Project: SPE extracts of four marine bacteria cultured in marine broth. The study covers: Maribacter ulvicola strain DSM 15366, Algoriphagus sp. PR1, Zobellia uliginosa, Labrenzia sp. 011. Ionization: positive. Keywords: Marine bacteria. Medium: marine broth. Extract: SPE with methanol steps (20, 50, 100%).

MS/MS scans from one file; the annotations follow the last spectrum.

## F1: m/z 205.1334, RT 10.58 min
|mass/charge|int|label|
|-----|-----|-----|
|105.0701|77|C8H9+|
|122.0965|100|C8H12N+ loss of C4H5NO|
|123.1000|4||
|164.1069|99|C10H14NO+ loss of C2H3N|
|165.1106|5||
|188.0705|6||
## F2: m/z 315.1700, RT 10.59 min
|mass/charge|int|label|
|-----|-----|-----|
|69.0706|88|C5H9+|
|130.0652|26|C9H8N+|
|159.0916|52|C10H11N2+|
|170.0599|12|C11H8NO+|
|187.0862|11|C11H11N2O+|
|188.0705|72|C11H10NO2+|
|198.1276|71|C14H16N+|
|199.1309|4||
|200.0703|13|C12H10NO2+|
|201.1020|94|C12H13N2O+|
|202.1052|5||
|205.0969|33|C11H13N2O2+|
|214.1228|9|C14H16NO+|
|227.1543|37|C15H19N2+ loss of C3H4O3|
|229.0968|29|C13H13N2O2+ loss of C5H10O|
|238.1228|5|C16H16NO+ loss of C2H7NO2|
|247.1077|55|C13H15N2O3+ loss of C5H8|
|255.1487|16|C16H19N2O+ loss of C2H4O2|
|256.1061|4||
|256.1331|100|C16H18NO2+ loss of C2H5NO|
|257.1365|10||
|259.1076|57|C14H15N2O3+ loss of C4H8|
|260.1098|8||
|269.1647|61|C17H21N2O+ loss of CH2O2|
|273.1591|13|C16H21N2O2+ loss of C2H2O|
|297.1600|12|C18H21N2O2+ loss of H2O|
|315.1694|16|precursor|
## F3: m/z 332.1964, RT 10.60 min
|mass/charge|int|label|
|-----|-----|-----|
|69.0705|57|C5H9+|
|130.0654|18|C9H8N+|
|159.0917|19|C10H11N2+|
|188.0704|47|C11H10NO2+|
|198.1276|58|C14H16N+|
|200.0706|4|C12H10NO2+|
|201.1018|64|C12H13N2O+|
|205.0976|21|C11H13N2O2+|
|215.1179|19|C13H15N2O+|
|217.0976|5|C12H13N2O2+|
|226.1227|4|C15H16NO+|
|227.1537|22|C15H19N2+|
|229.0970|27|C13H13N2O2+|
|247.1075|100|C13H15N2O3+ loss of C5H11N|
|255.1496|7|C16H19N2O+ loss of C2H7NO2|
|256.1326|72|C16H18NO2+ loss of C2H8N2O|
|259.1078|75|C14H15N2O3+ loss of C4H11N|
|269.1646|56|C17H21N2O+ loss of CH5NO2|
|270.1694|5||
|273.1593|6|C16H21N2O2+ loss of C2H5NO|
|285.1813|5||
|297.1595|20|C18H21N2O2+ loss of H2O + NH3|
|315.1700|55|C18H23N2O3+ loss of NH3|
## F4: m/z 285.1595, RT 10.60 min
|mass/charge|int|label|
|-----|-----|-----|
|69.0706|13|C5H9+|
|72.0451|21|C3H6NO+|
|100.0397|100|C4H6NO2+|
|186.1276|30|C13H16N+ loss of C4H5NO2|
|198.1277|9|C14H16N+ loss of C3H5NO2|
|225.1381|7|C15H17N2+ loss of C2H4O2|
|226.1222|9|C15H16NO+ loss of C2H5NO|
|239.0272|5||
|240.0298|5||
|243.1488|19|C15H19N2O+ loss of C2H2O|
|245.1285|5|C14H17N2O2+ loss of C3H4|
|267.1487|4|C17H19N2O+ loss of H2O|
|285.1594|15|precursor|
## F5: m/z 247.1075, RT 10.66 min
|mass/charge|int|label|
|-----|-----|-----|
|69.0706|4||
|75.0270|32||
|130.0651|28|C9H8N+ indolylmethyl (quinolinium)|
|132.0809|9|C9H10N+|
|146.0601|14|C9H8NO+|
|159.0914|71|C10H11N2+ tryptophan immonium|
|160.0758|11|C10H10NO+ loss of C3H5NO2|
|170.0599|9|C11H8NO+ loss of C2H7NO2|
|187.0867|13|C11H11N2O+ loss of C2H4O2|
|188.0706|100|C11H10NO2+ loss of C2H5NO|
|188.1066|26||
|189.0738|7||
|201.1020|82|C12H13N2O+ loss of CH2O2|
|205.0969|34|C11H13N2O2+ loss of C2H2O|
|229.0971|11|C13H13N2O2+ loss of H2O|
|247.1070|8|precursor|
## F6: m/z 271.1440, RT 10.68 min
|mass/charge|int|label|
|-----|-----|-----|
|225.1384|100|C15H17N2+ loss of CH2O2|
|226.1418|10||
|253.1333|20|C16H17N2O+ loss of H2O|
|271.1439|89|precursor|
## F7: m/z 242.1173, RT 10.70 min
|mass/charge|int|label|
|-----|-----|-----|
|69.0706|9|C5H9+|
|145.1008|1|C11H13+ loss of C4H3NO2|
|146.0599|7|C9H8NO+ loss of C6H8O|
|158.0598|8|C10H8NO+ loss of C5H8O|
|172.1118|5|C12H14N+ loss of C3H2O2|
|185.0832|2||
|200.1069|25|C13H14NO+ loss of C2H2O|
|201.1104|2||
|214.1223|13|C14H16NO+ loss of CO|
|242.1172|100|precursor|
## F8: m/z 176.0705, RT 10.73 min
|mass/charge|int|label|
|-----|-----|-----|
|87.0446|28|C4H7O2+ loss of C6H3N|
|91.0547|11|C7H7+ loss of C3H3NO2|
|118.0653|4|C8H8N+ loss of C2H2O2|
|130.0652|100|C9H8N+ loss of CH2O2|
|134.0600|14|C8H8NO+ loss of C2H2O|
|135.0660|5||
|136.0756|26||
|148.0757|5|C9H10NO+ loss of CO|
|176.0706|33|precursor|
## F9: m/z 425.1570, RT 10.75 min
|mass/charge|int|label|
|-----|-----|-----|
|52.0499|2||
|97.0601|3||
|101.0601|17|C5H9O2+|
|135.1175|3|C10H15+|
|136.8187|2||
|180.9626|2||
|237.2513|2||
|264.0998|8|C14H16O5+•|
|339.1503|3||
|387.8997|2||
|425.1557|100|precursor|
## F10: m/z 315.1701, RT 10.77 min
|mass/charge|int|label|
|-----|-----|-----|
|69.0706|88|C5H9+|
|71.0306|5||
|86.0605|100|C4H8NO+|
|130.0648|17|C9H8N+|
|143.0726|5||
|159.0916|35|C10H11N2+|
|170.0605|11|C11H8NO+|
|173.1071|4|C11H13N2+|
|187.0868|8|C11H11N2O+|
|188.0704|55|C11H10NO2+|
|198.1278|59|C14H16N+|
|200.0713|17|C12H10NO2+|
|201.1022|71|C12H13N2O+|
|205.0968|29|C11H13N2O2+|
|214.1232|12|C14H16NO+|
|215.1184|5|C13H15N2O+|
|227.1545|31|C15H19N2+ loss of C3H4O3|
|229.0970|21|C13H13N2O2+ loss of C5H10O|
|230.1002|10||
|242.1177|18|C15H16NO2+ loss of C3H7NO|
|247.1077|47|C13H15N2O3+ loss of C5H8|
|251.1547|14|C17H19N2+ loss of CH2O2 + H2O|
|255.1499|11|C16H19N2O+ loss of C2H4O2|
|256.1330|99|C16H18NO2+ loss of C2H5NO|
|257.1371|8||
|259.1075|68|C14H15N2O3+ loss of C4H8|
|269.1645|50|C17H21N2O+ loss of CH2O2|
|273.1598|9|C16H21N2O2+ loss of C2H2O|
|279.1487|31|C18H19N2O+ loss of 2 H2O|
|280.1521|5||
|297.1597|51|C18H21N2O2+ loss of H2O|
|315.1706|51|precursor|
## F11: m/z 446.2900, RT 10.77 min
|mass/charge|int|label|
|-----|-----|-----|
|76.0399|16|C2H6NO2+|
|145.1012|12|C11H13+|
|147.1167|33|C11H15+|
|159.1166|5|C12H15+|
|161.1326|5|C12H17+|
|165.1273|7|C11H17O+|
|199.1483|5|C15H19+|
|211.1474|5|C16H19+|
|213.1635|5|C16H21+|
|307.2417|13|C23H31+|
|325.2523|96|C23H33O+|
|326.2557|11||
|335.2365|19|C24H31O+|
|353.2471|32|C24H33O2+ loss of C2H7NO3|
|354.2513|4||
|371.2577|59|C24H35O3+ loss of C2H5NO2|
|372.2613|8||
|428.2787|8|C26H38NO4+ loss of H2O|
|446.2900|100|precursor|
## F12: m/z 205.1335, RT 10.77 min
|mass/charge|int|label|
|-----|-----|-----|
|105.0701|77|C8H9+|
|122.0965|100|C8H12N+ loss of C4H5NO|
|164.1069|99|C10H14NO+ loss of C2H3N|
|165.1104|5||
## F13: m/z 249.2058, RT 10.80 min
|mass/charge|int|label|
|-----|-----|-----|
|57.0707|13|C4H9+|
|59.0499|100|C3H7O+|
|70.8927|5||
|70.8962|7||
|115.1117|5|C7H15O+|
|130.0653|11||
|132.0114|20||
|145.0762|28||
|162.0369|13||
|203.0628|6||
|209.1288|6||
|217.0430|6||
## F14: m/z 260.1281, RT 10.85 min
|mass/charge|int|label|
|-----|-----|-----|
|69.0705|18|C5H9+|
|71.9235|7||
|106.0656|6|C7H8N+|
|143.0730|19|C10H9N+•|
|162.1277|23|C11H16N+ loss of C4H2O3|
|172.1118|35|C12H14N+ loss of C3H4O3|
|184.0949|4||
|204.1387|9|C13H18NO+ loss of C2O2|
|214.1223|100|C14H16NO+ loss of CH2O2|
|218.1165|38|C13H16NO2+ loss of C2H2O|
|219.0558|5||
|231.1214|28||
|242.1177|22|C15H16NO2+ loss of H2O|
|260.1284|93|precursor|
## F15: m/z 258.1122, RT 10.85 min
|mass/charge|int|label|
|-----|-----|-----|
|69.0705|14|C5H9+|
|130.0863|18||
|212.1066|29|C14H14NO+ loss of CH2O2|
|216.1009|4|C13H14NO2+ loss of C2H2O|
|230.1172|100|C14H16NO2+ loss of CO|
|231.1204|11||
|258.1125|98|precursor|
## F16: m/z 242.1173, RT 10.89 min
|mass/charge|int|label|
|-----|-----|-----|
|69.0706|12|C5H9+|
|146.0597|7|C9H8NO+ loss of C6H8O|
|158.0598|7|C10H8NO+ loss of C5H8O|
|172.1121|4|C12H14N+ loss of C3H2O2|
|200.1069|26|C13H14NO+ loss of C2H2O|
|201.1098|1||
|214.1224|15|C14H16NO+ loss of CO|
|219.0568|8||
|242.1173|100|precursor|
## F17: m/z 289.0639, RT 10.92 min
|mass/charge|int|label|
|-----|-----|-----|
|69.0705|4||
|124.0429|1||
|130.0650|3|C9H8N+|
|132.0117|2|C4H6NO2S+|
|144.0807|3|C10H10N+|
|157.0757|4|C10H9N2+|
|157.9903|4|C5H4NO3S+|
|158.0600|18|C10H8NO+|
|170.0600|11|C11H8NO+|
|174.0371|4|C10H8NS+|
|176.0528|2|C10H10NS+|
|183.0917|1|C12H11N2+|
|185.0709|12|C11H9N2O+|
|187.0448|1||
|200.0166|1|C11H6NOS+ loss of C3H7NO2|
|200.1066|1||
|202.0322|7|C11H8NOS+ loss of C3H5NO2|
|202.0854|1|C12H12NO2+ loss of C2HNOS|
|215.0653|1||
|217.0433|3|C11H9N2OS+ loss of C3H4O2|
|217.0784|1|C12H13N2S+ loss of C2O3|
|222.1846|1||
|226.1219|1||
|243.0575|6|C13H11N2OS+ loss of CH2O2|
|247.0612|6||
|248.0529|1||
|249.0697|1||
|261.0690|14|C13H13N2O2S+ loss of CO|
|271.0530|1|C14H11N2O2S+ loss of H2O|
|289.0638|100|precursor|
## F18: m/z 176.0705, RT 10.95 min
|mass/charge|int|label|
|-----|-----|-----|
|71.0910|8||
|87.0445|23|C4H7O2+ loss of C6H3N|
|91.0546|11|C7H7+ loss of C3H3NO2|
|118.0655|5|C8H8N+ loss of C2H2O2|
|130.0652|100|C9H8N+ loss of CH2O2|
|134.0596|6|C8H8NO+ loss of C2H2O|
|136.0757|35||
|136.1123|4||
|148.0757|11|C9H10NO+ loss of CO|
|158.0609|5|C10H8NO+ loss of H2O|
|176.0701|28|precursor|

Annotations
F1 (205.1334): The ion is C12H17N2O+.
F2 (315.1700): The ion is C18H23N2O3+.
F3 (332.1964): Ion C18H26N3O3+, likely [M+NH4]+ of C18H22N2O3; structure open.
F4 (285.1595): Ion C17H21N2O2+, likely [M+H]+ of C17H20N2O2; structure open.
F5 (247.1075): Level 2: N-Acetyltryptophan | C13H14N2O3 | [M+H]+ | c1(CC(NC(C)=O)C(=O)O)c[nH]c2ccccc12 May be an in-source fragment of F2.
F6 (271.1440): Ion C16H19N2O2+, likely [M+H]+ of C16H18N2O2; structure open.
F7 (242.1173): The ion is C15H16NO2+.
F8 (176.0705): Ion C10H10NO2+, likely [M+H]+ of C10H9NO2; structure open. Class: Indoles and derivatives.
F9 (425.1570): Ion C22H26NaO7+, likely [M+Na]+ of C22H26O7; structure open. Another ion of the same compound would help confirm this.
F10 (315.1701): Ion C18H23N2O3+, likely [M+H]+ of C18H22N2O3; structure open.
Structure candidates for C18H22N2O3 [M+H]+, most likely first: 27% Ac-r-N-DMAT, C=CC(C)(C)n1cc(CC(NC(C)=O)C(=O)O)c2ccccc21; 73% other
F11 (446.2900): The ion is C26H40NO5+.
F12 (205.1335): The ion is C12H17N2O+.
F13 (249.2058): Ion C13H29O4+, likely [M+H]+ of C13H28O4; structure open.
F14 (260.1281): Ion C15H18NO3+, likely [M+H]+ of C15H17NO3; structure open.
F15 (258.1122): Ion C15H16NO3+, likely [M+H]+ of C15H15NO3; structure open.
F16 (242.1173): The ion is C15H16NO2+. Possibly an in-source product of F14.
F17 (289.0639): The ion is C14H13N2O3S+.
F18 (176.0705): Ion C10H10NO2+, likely [M+H]+ of C10H9NO2; structure open.
